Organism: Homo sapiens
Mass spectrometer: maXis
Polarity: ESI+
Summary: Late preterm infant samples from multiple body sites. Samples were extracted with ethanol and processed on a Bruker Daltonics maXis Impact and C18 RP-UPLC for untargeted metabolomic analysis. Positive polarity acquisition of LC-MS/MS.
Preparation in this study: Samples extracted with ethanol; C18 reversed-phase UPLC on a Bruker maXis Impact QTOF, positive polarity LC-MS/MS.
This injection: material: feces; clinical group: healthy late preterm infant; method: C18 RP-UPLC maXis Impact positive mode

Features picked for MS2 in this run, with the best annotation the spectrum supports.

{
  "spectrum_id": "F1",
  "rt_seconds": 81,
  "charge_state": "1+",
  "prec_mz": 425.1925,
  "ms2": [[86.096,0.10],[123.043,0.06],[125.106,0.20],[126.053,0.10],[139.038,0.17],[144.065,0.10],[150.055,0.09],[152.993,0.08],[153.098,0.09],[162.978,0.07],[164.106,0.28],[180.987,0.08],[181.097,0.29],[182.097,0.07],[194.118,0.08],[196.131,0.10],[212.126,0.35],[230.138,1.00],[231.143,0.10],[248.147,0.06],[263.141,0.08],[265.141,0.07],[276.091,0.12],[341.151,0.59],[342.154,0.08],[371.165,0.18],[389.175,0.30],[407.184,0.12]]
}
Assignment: Likely formula C17H32N2O8S ([M+H]+, ion C17H33N2O8S+). Class: Carboxylic acids and derivatives.
Peak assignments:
- 86.096 C5H12N+
- 123.043 C7H7O2+
- 125.106 C7H13N2+
- 139.038 C7H7O3+
- 144.065 C6H10NO3+
- 150.055 C8H8NO2+
- 164.106 C10H14NO+
- 181.097 C9H13N2O2+
- 194.118 C11H16NO2+
- 230.138 C11H20NO4+
- 263.141 C11H23N2O3S+
- 276.091 C11H18NO5S+
- 371.165 C17H27N2O5S+ (loss of 3 H2O)
- 389.175 C17H29N2O6S+ (loss of 2 H2O)
- 407.184 C17H31N2O7S+ (loss of H2O)
Structure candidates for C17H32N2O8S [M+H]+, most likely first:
- CSCCC(NC(=O)C(CC(C)C)NCC(=O)C(O)C(O)C(O)CO)C(=O)O (in silico) 9%
- CCC(C)C(NCC(=O)C(O)C(O)C(O)CO)C(=O)NC(CCSC)C(=O)O (in silico) 3%
- not listed 88%

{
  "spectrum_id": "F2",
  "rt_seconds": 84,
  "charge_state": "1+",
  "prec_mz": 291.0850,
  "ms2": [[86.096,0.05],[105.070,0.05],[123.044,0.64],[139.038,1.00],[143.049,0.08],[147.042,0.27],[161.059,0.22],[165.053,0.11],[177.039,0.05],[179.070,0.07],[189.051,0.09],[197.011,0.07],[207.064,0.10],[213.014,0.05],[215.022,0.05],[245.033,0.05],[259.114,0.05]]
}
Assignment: [M+H]+, C15H14O6, c1(O)cc(O)cc2c1CC(O)C(c1ccc(O)c(O)c1)O2, epicatechin [level 2] The isomer 3`,4,4`,5,7-Pentahydroxyflavan (Oc1cc(O)c2c(c1)OC(c1ccc(O)c(O)c1)CC2O) fits about as well. Compound class: Phenylpropanoids and polyketides > Flavonoids.
Peak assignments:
- 123.044 C7H7O2+
- 139.038 C7H7O3+
- 143.049 C10H7O+
- 161.059 C10H9O2+
- 179.070 C10H11O3+
- 207.064 C11H11O4+ (loss of C4H4O2)

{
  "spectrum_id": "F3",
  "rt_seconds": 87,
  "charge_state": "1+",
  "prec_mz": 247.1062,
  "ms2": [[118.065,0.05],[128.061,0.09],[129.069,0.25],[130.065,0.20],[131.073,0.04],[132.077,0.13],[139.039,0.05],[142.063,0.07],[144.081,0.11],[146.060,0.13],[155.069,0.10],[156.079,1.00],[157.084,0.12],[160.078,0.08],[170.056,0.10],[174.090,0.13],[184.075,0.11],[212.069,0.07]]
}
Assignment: Likely formula C13H14N2O3 ([M+H]+, ion C13H15N2O3+).
Peak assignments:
- 118.065 C8H8N+
- 129.069 C10H9+
- 130.065 C9H8N+
- 139.039 C7H7O3+
- 144.081 C10H10N+
- 146.060 C9H8NO+
- 155.069 C8H11O3+ (loss of C5H4N2)
- 160.078 C10H10NO+ (loss of C3H5NO2)
- 174.090 C11H12NO+ (loss of C2H3NO2)
- 184.075 C12H10NO+ (loss of CH5NO2)
- 212.069 C13H10NO2+ (loss of H2O + NH3)
Structure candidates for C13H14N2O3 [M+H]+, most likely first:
- O=C(O)C1Cc2c([nH]c3ccccc23)C(CO)N1 38%
- 3-(2-acetyl-1H-indol-3-yl)-2-aminopropanoic acid, CC(=O)c1[nH]c2ccccc2c1CC(N)C(=O)O 4%
- 3-(3-acetylindol-3-yl)-2-aminopropanoic acid, CC(=O)C1(CC(N)C(=O)O)C=Nc2ccccc21 3%
- not listed 55%

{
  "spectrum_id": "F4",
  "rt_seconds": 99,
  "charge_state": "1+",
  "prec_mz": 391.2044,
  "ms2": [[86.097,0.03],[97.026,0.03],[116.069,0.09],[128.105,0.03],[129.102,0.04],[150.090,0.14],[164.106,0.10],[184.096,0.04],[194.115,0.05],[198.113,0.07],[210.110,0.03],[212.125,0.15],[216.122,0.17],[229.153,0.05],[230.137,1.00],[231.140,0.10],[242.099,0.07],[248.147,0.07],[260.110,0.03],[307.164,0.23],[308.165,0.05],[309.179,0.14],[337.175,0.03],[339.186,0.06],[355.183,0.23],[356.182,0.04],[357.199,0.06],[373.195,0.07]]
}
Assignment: Likely formula C17H30N2O8 ([M+H]+, ion C17H31N2O8+). Class: Carboxylic acids and derivatives.
Peak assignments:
- 116.069 C5H10NO2+
- 129.102 C6H13N2O+
- 164.106 C10H14NO+
- 198.113 C10H16NO3+
- 216.122 C10H18NO4+
- 229.153 C11H21N2O3+
- 230.137 C11H20NO4+
- 248.147 C11H22NO5+
- 307.164 C16H23N2O4+ (loss of CH8O4)
- 355.183 C17H27N2O6+ (loss of 2 H2O)
- 373.195 C17H29N2O7+ (loss of H2O)
Structure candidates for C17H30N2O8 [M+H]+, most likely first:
- CC(C)CC(NCC(=O)C(O)C(O)C(O)CO)C(=O)N1CCCC1C(=O)O (in silico) 12%
- CCC(C)C(NCC(=O)C(O)C(O)C(O)CO)C(=O)N1CCCC1C(=O)O (in silico) 4%
- not listed 84%

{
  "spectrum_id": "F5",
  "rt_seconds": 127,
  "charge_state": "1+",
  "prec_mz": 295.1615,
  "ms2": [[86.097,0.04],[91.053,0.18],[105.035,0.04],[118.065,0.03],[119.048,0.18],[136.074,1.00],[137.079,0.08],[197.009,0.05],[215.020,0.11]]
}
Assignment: H-Tyr-Leu-OH, CC(C)CC(NC(=O)C(N)Cc1ccc(O)cc1)C(=O)O or a close isomer (C15H22N2O4, [M+H]+). Class: Carboxylic acids and derivatives.
Peak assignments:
- 91.053 C7H7+
- 119.048 C8H7O+
- 136.074 C8H10NO+
Structure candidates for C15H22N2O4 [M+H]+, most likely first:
- H-Tyr-Leu-OH, CC(C)CC(NC(=O)C(N)Cc1ccc(O)cc1)C(=O)O 40%
- H-Tyr-Ile-OH, CCC(C)C(NC(=O)C(N)Cc1ccc(O)cc1)C(=O)O 9%
- not listed 51%

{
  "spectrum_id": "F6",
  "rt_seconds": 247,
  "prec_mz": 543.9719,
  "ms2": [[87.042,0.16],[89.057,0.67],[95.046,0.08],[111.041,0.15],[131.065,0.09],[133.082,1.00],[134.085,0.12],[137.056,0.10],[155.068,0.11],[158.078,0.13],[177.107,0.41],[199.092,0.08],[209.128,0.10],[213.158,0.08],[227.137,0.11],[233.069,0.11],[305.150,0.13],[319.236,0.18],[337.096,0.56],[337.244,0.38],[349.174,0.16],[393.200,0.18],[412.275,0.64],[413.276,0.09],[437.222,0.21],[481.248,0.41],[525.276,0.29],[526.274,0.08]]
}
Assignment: No annotation.

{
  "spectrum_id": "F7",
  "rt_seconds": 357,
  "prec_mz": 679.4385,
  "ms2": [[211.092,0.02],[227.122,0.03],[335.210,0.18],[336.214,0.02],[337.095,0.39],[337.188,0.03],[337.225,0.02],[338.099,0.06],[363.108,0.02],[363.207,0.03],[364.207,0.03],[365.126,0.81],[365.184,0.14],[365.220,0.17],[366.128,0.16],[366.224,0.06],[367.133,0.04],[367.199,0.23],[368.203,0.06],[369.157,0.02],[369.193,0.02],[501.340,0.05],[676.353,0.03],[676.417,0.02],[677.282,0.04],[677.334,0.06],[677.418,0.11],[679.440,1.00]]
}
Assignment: No annotation.

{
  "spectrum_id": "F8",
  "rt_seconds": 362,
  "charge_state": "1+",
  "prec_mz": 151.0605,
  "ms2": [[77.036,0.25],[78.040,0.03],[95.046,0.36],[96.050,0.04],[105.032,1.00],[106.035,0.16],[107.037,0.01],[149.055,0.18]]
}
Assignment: Likely formula C6H6N4O ([M+H]+, ion C6H7N4O+).

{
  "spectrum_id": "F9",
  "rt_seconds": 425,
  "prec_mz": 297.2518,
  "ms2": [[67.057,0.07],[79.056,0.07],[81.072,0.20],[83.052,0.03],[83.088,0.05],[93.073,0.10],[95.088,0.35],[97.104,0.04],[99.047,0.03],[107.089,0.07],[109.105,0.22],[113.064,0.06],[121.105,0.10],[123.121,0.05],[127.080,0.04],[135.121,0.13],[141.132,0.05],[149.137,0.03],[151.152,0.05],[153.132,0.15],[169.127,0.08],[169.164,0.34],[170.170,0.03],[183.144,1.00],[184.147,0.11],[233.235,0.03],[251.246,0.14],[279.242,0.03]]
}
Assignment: Not annotated.

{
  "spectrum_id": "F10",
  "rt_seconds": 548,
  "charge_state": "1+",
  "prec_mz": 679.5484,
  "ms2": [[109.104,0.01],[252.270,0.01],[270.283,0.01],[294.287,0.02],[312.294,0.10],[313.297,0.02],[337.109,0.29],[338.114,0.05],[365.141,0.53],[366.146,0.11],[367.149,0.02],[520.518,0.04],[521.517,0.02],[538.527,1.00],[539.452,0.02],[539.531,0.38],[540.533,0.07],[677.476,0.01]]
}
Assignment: Likely formula C36H75N2O7P ([M+H]+, ion C36H76N2O7P+). Class: Organic phosphoric acids and derivatives.

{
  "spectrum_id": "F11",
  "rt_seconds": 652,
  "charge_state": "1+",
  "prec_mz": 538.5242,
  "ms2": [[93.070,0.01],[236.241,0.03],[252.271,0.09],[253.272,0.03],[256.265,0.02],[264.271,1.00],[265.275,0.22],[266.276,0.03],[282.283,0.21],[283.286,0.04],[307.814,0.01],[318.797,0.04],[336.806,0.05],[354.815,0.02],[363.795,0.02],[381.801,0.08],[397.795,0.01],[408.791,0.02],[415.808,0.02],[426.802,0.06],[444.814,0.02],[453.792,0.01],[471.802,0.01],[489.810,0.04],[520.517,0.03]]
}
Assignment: Cer 18:1;O2/16:0, C34H67NO3, [M+H]+ (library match). Compound class: ceramide.
Peak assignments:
- 252.271 C17H34N+
- 256.265 C16H34NO+
- 264.271 C18H34N+
- 282.283 C18H36NO+

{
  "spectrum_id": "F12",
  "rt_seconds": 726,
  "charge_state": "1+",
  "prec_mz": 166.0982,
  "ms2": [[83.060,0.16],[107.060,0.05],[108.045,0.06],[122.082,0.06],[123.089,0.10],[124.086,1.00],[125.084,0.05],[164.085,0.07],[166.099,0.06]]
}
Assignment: Likely formula C8H11N3O ([M+H]+, ion C8H12N3O+).
Peak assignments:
- 83.060 C4H7N2+ (loss of C4H5NO)
- 107.060 C6H7N2+ (loss of C2H5NO)
- 108.045 C6H6NO+ (loss of C2H6N2)
- 124.086 C6H10N3+ (loss of C2H2O)
- 166.099 C8H12N3O+ precursor
